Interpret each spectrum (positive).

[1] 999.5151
85.0290 39 C4H5O2+
95.0858 23 C7H11+
97.0288 43 C5H5O2+
105.0185 53 C3H5O4+
109.1014 42 C8H13+
127.0390 87
133.1013 21
145.0495 57
145.1011 25
147.1168 24
159.1169 22
203.1429 21 C14H19O+
217.1950 41 C16H25+
231.0498 54 C9H11O7+
249.0603 30 C9H13O8+
273.0602 22 C11H13O8+
363.3032 30
403.3358 24 C30H43+
421.3462 100 C30H45O+
439.3568 100 C30H47O2+
583.3986 36 C36H55O6+
601.4074 25
Result: C50H79O20+; most likely C50H78O20 as [M+H]+. No structure assigned. It comes off at 6.0 min.

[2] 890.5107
85.0288 14 C4H5O2+
95.0860 11 C7H11+
97.0288 11 C5H5O2+
109.1014 15 C8H13+
127.1118 49 C8H15O+
133.0497 10 C5H9O4+
145.0494 12
147.1167 11
159.1166 11
161.1323 12
173.1326 10
185.1327 13 C14H17+
187.1480 14
189.1639 15 C14H21+
199.1481 21 C15H19+
201.1634 14
217.1945 10 C16H25+
403.3341 17
421.3461 100 C30H45O+
439.3569 54 C30H47O2+
525.3577 41
543.3671 18 C33H51O6+
Result: C44H76NO17+; most likely C44H72O17 as [M+NH4]+. No structure assigned. It comes off at 6.1 min.

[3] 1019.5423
85.0289 17 C4H5O2+
95.0859 11 C7H11+
97.0288 23 C5H5O2+
105.0185 16 C3H5O4+
109.1015 21 C8H13+
127.0390 48
145.0495 46
149.1326 14 C11H17+
187.1477 12
189.1635 34 C14H21+
191.1800 12 C14H23+
201.1637 17
203.1794 23 C15H23+
207.1741 25 C14H23O+
215.1794 14 C16H23+
217.1951 16 C16H25+
231.0498 51 C9H11O7+
233.1902 13 C16H25O+
249.0602 42 C9H13O8+
405.3522 14 C30H45+
423.3618 100 C30H47O+
441.3724 59 C30H49O2+
Result: The ion is C50H83O21+. Class: Steroids and steroid derivatives. It comes off at 5.9 min.

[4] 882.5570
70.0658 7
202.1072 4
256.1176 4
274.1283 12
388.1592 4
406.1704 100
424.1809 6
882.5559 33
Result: No annotation. It comes off at 5.9 min.

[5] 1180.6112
85.0290 28 C4H5O2+
87.0083 7 C3H3O3+
97.0287 28 C5H5O2+
105.0186 56 C3H5O4+
109.0286 11 C6H5O2+
109.1015 10 C8H13+
127.0391 66
145.0494 26
187.1484 15
189.0395 10 C7H9O6+
213.0384 12
217.1949 15 C16H25+
223.0600 12 C11H11O5+
231.0495 41 C9H11O7+
241.0704 9 C11H13O6+
249.0595 23
273.0603 26 C11H13O8+
345.0818 22 C14H17O10+
363.0923 33 C14H19O11+
405.3508 36 C30H45+
423.3618 100 C30H47O+
441.3724 10 C30H49O2+
Result: C56H94NO25+; most likely C56H90O25 as [M+NH4]+. No structure assigned. It comes off at 6.1 min.

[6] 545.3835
95.0859 44 C7H11+
107.0858 20 C8H11+
109.1014 56 C8H13+
119.0855 24 C9H11+
121.1012 27
123.1168 22 C9H15+
127.1117 21 C8H15O+
133.1013 28
135.1167 29
147.1168 31
159.1169 25
161.1324 33
175.1482 22
187.1481 30
189.1637 100 C14H21+
191.1792 21 C14H23+
201.1636 50
203.1792 62 C15H23+
215.1791 29 C16H23+
217.1952 21 C16H25+
423.3620 51 C30H47O+
441.3725 26 C30H49O2+
Result: The ion is C33H53O6+. It comes off at 6.1 min.

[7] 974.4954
69.0342 9 C4H5O+
85.0289 43 C4H5O2+
87.0081 14 C3H3O3+
97.0288 43 C5H5O2+
105.0185 92 C3H5O4+
109.0287 26 C6H5O2+
127.0391 100
145.0494 59
189.0391 16 C7H9O6+
203.1796 12 C15H23+
213.0392 23 C9H9O6+
223.0597 26 C11H11O5+
231.0499 73 C9H11O7+
241.0695 15
249.0602 40 C9H13O8+
273.0602 48 C11H13O8+
297.2569 19 C22H33+
327.0703 9 C14H15O9+
345.0813 30 C14H17O10+
363.0919 41 C14H19O11+
379.2996 13 C27H39O+
397.3100 10 C27H41O2+
Result: C47H76NO20+; most likely C47H72O20 as [M+NH4]+. No structure assigned. It comes off at 6.0 min.

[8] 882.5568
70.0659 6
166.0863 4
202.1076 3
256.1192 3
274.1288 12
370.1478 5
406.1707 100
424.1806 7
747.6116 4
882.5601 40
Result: Unknown. It comes off at 5.9 min.

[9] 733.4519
73.0291 34 C3H5O2+
85.0289 40 C4H5O2+
95.0860 14 C7H11+
97.0288 26 C5H5O2+
109.1015 24 C8H13+
115.0392 27 C5H7O3+
127.0391 20
133.0497 31 C5H9O4+
145.0497 28
145.1013 12
147.1169 11
159.1168 15
161.1326 12
173.1323 13
185.1322 14
201.1638 30
215.1793 23 C16H23+
217.1950 23
363.3043 37 C27H39+
403.3356 32 C30H43+
421.3463 100 C30H45O+
439.3568 29
Result: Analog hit: Cauloside C | CC1(C)CCC2(C(=O)O)CCC3(C)C(=CCC4C5(C)CCC(OC6OCC(O)C(O)C6OC6OC(CO)C(O)C(O)C6O)C(C)(CO)C5CCC43C)C2C1 | [M+H]+ | delta -34.0055 | -H2O2. (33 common, 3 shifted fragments) Formula C41H64O11, [M+H]+. The scaffold is a hypothesis. It comes off at 5.9 min.

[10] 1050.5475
85.0288 39 C4H5O2+
87.0082 15 C3H3O3+
97.0289 38 C5H5O2+
105.0186 79 C3H5O4+
107.0859 25 C8H11+
109.0286 24 C6H5O2+
109.1014 25 C8H13+
125.0965 18 C8H13O+
127.0390 100
145.0496 52
173.1320 15
187.1478 20
189.0390 20 C7H9O6+
213.0394 15 C9H9O6+
223.0605 19 C11H11O5+
231.0502 48 C9H11O7+
249.0594 23
273.0602 39 C11H13O8+
345.0806 22 C14H17O10+
363.0928 29 C14H19O11+
421.3455 15 C30H45O+
455.3529 15 C30H47O3+
Result: C50H84NO22+; most likely C50H80O22 as [M+NH4]+. No structure assigned. It comes off at 6.0 min.

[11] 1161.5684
85.0289 39 C4H5O2+
97.0288 40 C5H5O2+
105.0185 77 C3H5O4+
109.0286 23 C6H5O2+
109.1015 39 C8H13+
127.0391 100
145.0495 56
147.1166 23
217.1949 39 C16H25+
231.0498 69 C9H11O7+
249.0603 33 C9H13O8+
273.0605 34 C11H13O8+
363.0921 32 C14H19O11+
363.3046 31 C27H39+
403.3368 21 C30H43+
421.3463 89 C30H45O+
439.3568 99 C30H47O2+
547.3779 21
565.3892 25
583.3986 51
601.4093 33
619.4199 34
Result: C56H89O25+; most likely C56H88O25 as [M+H]+. No structure assigned. Class: Prenol lipids. It comes off at 5.8 min.

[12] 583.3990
95.0860 28 C7H11+
107.0858 20 C8H11+
109.1015 28 C8H13+
119.0858 16 C9H11+
121.1013 22
133.1013 21
135.1166 16
145.1011 21
147.1167 21
159.1168 24
161.1326 18
173.1324 20
185.1322 26 C14H17+
187.1478 17
199.1482 15 C15H19+
201.1637 35
213.1637 15 C16H21+
253.1955 18 C19H25+
403.3362 28 C30H43+
547.3779 20 C36H51O4+ (loss of 2 H2O)
565.3887 37 C36H53O5+ (loss of H2O)
583.3990 100 precursor
Result: The ion is C36H55O6+. Class: Prenol lipids. Possibly an in-source product of scan 11. It comes off at 5.8 min.

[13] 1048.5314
81.0704 17 C6H9+
85.0289 46 C4H5O2+
95.0861 18 C7H11+
97.0288 38 C5H5O2+
105.0185 85 C3H5O4+
107.0858 34 C8H11+
109.0287 21 C6H5O2+
109.1014 30 C8H13+
125.0964 37 C8H13O+
127.0390 100
145.0495 52
145.1010 18
159.1167 20
173.1322 25
213.0393 20 C9H9O6+
223.0596 17 C11H11O5+
231.0497 59 C9H11O7+
249.0599 27 C9H13O8+
273.0602 37 C11H13O8+
345.0806 23 C14H17O10+
363.0925 28 C14H19O11+
395.2951 17 C27H39O2+
Result: C50H82NO22+; most likely C50H78O22 as [M+NH4]+. No structure assigned. It comes off at 5.7 min.

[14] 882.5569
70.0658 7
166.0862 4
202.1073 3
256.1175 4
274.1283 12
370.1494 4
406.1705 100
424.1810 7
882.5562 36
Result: No confident match or formula. It comes off at 5.9 min.

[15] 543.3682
95.0860 28 C7H11+
107.0860 19 C8H11+
109.1014 37 C8H13+
121.1010 19
123.1171 21 C9H15+
127.1118 100 C8H15O+
133.1011 19
147.1166 26
159.1169 18
161.1323 17
173.1323 24
175.1483 22
185.1326 25 C14H17+
187.1482 26
189.1633 23 C14H21+
199.1479 27 C15H19+
201.1637 24
203.1795 17 C15H23+
227.1792 20 C17H23+
421.3457 83 C30H45O+
439.3564 30 C30H47O2+
525.3577 27 C33H49O5+ (loss of H2O)
Result: The ion is C33H51O6+. It comes off at 6.1 min.

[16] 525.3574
69.0705 24 C5H9+
81.0704 23 C6H9+
95.0859 29 C7H11+
107.0858 22 C8H11+
109.1015 60 C8H13+
121.1012 30
123.1171 21 C9H15+
133.1016 27
135.1171 31
145.1011 32
159.1167 28
161.1325 29
171.1162 21 C13H15+
173.1323 29
175.1480 22
185.1325 74 C14H17+
199.1482 22 C15H19+
203.1431 59 C14H19O+
217.1956 30 C16H25+
403.3368 43 C30H43+
421.3460 44 C30H45O+
525.3596 100 precursor
Result: The ion is C33H49O5+. It comes off at 5.8 min.

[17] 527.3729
81.0704 14 C6H9+
95.0859 32 C7H11+
107.0859 17 C8H11+
109.1014 45 C8H13+
119.0856 19 C9H11+
121.1014 25
123.1171 15 C9H15+
127.1118 24 C8H15O+
133.1012 24
135.1169 21
147.1167 31
149.1324 15 C11H17+
159.1167 20
161.1324 23
175.1481 18
187.1480 20
189.1637 100 C14H21+
201.1637 38
203.1793 50 C15H23+
215.1793 30 C16H23+
217.1948 21 C16H25+
423.3615 54 C30H47O+
Result: The ion is C33H51O5+. It comes off at 6.1 min.

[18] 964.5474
133.0495 33 C5H9O4+
145.0496 86
151.1117 14 C10H15O+
159.1168 14
163.0602 26 C6H11O5+
173.1324 14
187.1480 14
203.1796 14 C15H23+
241.0706 20 C11H13O6+
259.0817 35 C11H15O7+
273.2203 16
295.1024 64 C11H19O9+
297.2576 31 C22H33+
325.1126 51 C12H21O10+
339.2694 31 C24H35O+
355.2998 15 C25H39O+
357.2784 26 C24H37O2+
375.2889 61 C24H39O3+
379.3000 14 C27H39O+
403.3355 37 C30H43+
421.3469 100 C30H45O+
439.3573 52 C30H47O2+
Result: C47H82NO19+; most likely C47H78O19 as [M+NH4]+. No structure assigned. It comes off at 5.8 min.

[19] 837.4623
85.0288 47 C4H5O2+
95.0859 22 C7H11+
97.0287 43 C5H5O2+
105.0185 56 C3H5O4+
109.0289 20 C6H5O2+
109.1015 64 C8H13+
127.0390 100
135.1167 21
145.0496 44
145.1012 20
147.1169 19
159.1169 20
173.1325 21
201.1632 22
217.1946 42 C16H25+
231.0497 45 C9H11O7+
273.0608 29 C11H13O8+
363.3032 25
381.3145 21 C27H41O+
403.3353 28 C30H43+
421.3456 84 C30H45O+
439.3569 84 C30H47O2+
Result: The ion is C44H69O15+. It comes off at 6.0 min.

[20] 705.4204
95.0859 100 C7H11+
107.0858 48 C8H11+
109.1014 81 C8H13+
119.0856 46 C9H11+
121.1013 59
123.1170 47 C9H15+
133.1012 51
135.1167 58
145.1012 62
147.1168 49
149.1323 39 C11H17+
159.1169 58
163.1115 36 C11H15O+
171.1168 37 C13H15+
173.1323 38
175.1480 33
177.1271 33 C12H17O+
185.1323 67 C14H17+
187.1480 38
197.1326 34 C15H17+
199.1479 45 C15H19+
253.1950 90 C19H25+
Result: The ion is C39H61O11+. It comes off at 5.8 min.

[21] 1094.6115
85.0289 25 C4H5O2+
95.0859 8 C7H11+
97.0288 15 C5H5O2+
109.1015 9 C8H13+
115.0391 11 C5H7O3+
127.0392 16
133.0495 24 C5H9O4+
145.0495 41
161.1324 7
163.0602 21 C6H11O5+
175.1481 6
187.1480 16
201.1636 7
205.1590 8 C14H21O+
217.1952 13 C16H25+
223.0602 6 C11H11O5+
259.0811 12 C11H15O7+
295.1023 21 C11H19O9+
325.1126 15 C12H21O10+
405.3511 34 C30H45+
423.3619 100 C30H47O+
441.3726 13 C30H49O2+
Result: C53H92NO22+; most likely C53H88O22 as [M+NH4]+. No structure assigned. Class: Prenol lipids. It comes off at 5.9 min.

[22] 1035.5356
99.0809 26 C6H11O+
105.0185 25 C3H5O4+
107.0859 21 C8H11+
109.1014 21 C8H13+
125.0963 30 C8H13O+
127.0391 42
127.1118 27 C8H15O+
143.1066 100 C8H15O2+
145.0496 20
145.1012 19
159.1168 20
217.1587 20 C15H21O+
231.0497 21 C9H11O7+
259.2056 22 C18H27O+
281.2257 26 C21H29+
287.2366 27 C20H31O+
299.2368 62 C21H31O+
317.2473 35 C21H33O2+
421.3462 48 C30H45O+
439.3567 78 C30H47O2+
457.3663 38 C30H49O3+
475.3780 57 C30H51O4+
Result: The ion is C50H83O22+. It comes off at 5.7 min.

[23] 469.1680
221.1148 34 C11H18NaO3+
227.0524 3 C8H12NaO6+
271.0421 8 C9H12NaO8+
289.0528 6 C9H14NaO9+
383.1673 11 C17H28NaO8+ (loss of C3H2O3)
425.1778 44 C19H30NaO9+ (loss of CO2)
469.1680 100 precursor
Result: C20H30NaO11+; most likely C20H30O11 as [M+Na]+. No structure assigned. It comes off at 5.7 min.

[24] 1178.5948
85.0290 42 C4H5O2+
87.0082 14 C3H3O3+
97.0288 32 C5H5O2+
105.0186 76 C3H5O4+
109.0285 20 C6H5O2+
109.1014 20 C8H13+
127.0390 87
145.0495 50
189.0391 13 C7H9O6+
213.0395 15 C9H9O6+
217.1949 27 C16H25+
223.0598 16 C11H11O5+
231.0497 55 C9H11O7+
241.0702 16 C11H13O6+
249.0602 28 C9H13O8+
273.0603 40 C11H13O8+
345.0812 25 C14H17O10+
363.0917 39 C14H19O11+
363.3039 20 C27H39+
403.3362 19 C30H43+
421.3461 70 C30H45O+
439.3567 100 C30H47O2+
Result: C56H92NO25+; most likely C56H88O25 as [M+NH4]+. No structure assigned. Class: Prenol lipids. It comes off at 5.8 min.

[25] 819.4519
69.0341 14 C4H5O+
85.0289 63 C4H5O2+
95.0859 12 C7H11+
97.0288 38 C5H5O2+
105.0186 49 C3H5O4+
109.0287 33 C6H5O2+
109.1016 18 C8H13+
127.0390 100
135.1168 13
145.0495 59
159.0288 24 C6H7O5+
189.0394 12 C7H9O6+
201.1637 24
213.0396 12 C9H9O6+
215.1794 16 C16H23+
217.1949 20 C16H25+
231.0497 45 C9H11O7+
273.0605 20 C11H13O8+
363.3048 27 C27H39+
403.3358 25 C30H43+
421.3462 80 C30H45O+
439.3568 25 C30H47O2+
Result: The ion is C44H67O14+. It comes off at 6.0 min.

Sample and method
Species: Thalictrum dioicum
MS platform: Orbitrap Fusion
Sample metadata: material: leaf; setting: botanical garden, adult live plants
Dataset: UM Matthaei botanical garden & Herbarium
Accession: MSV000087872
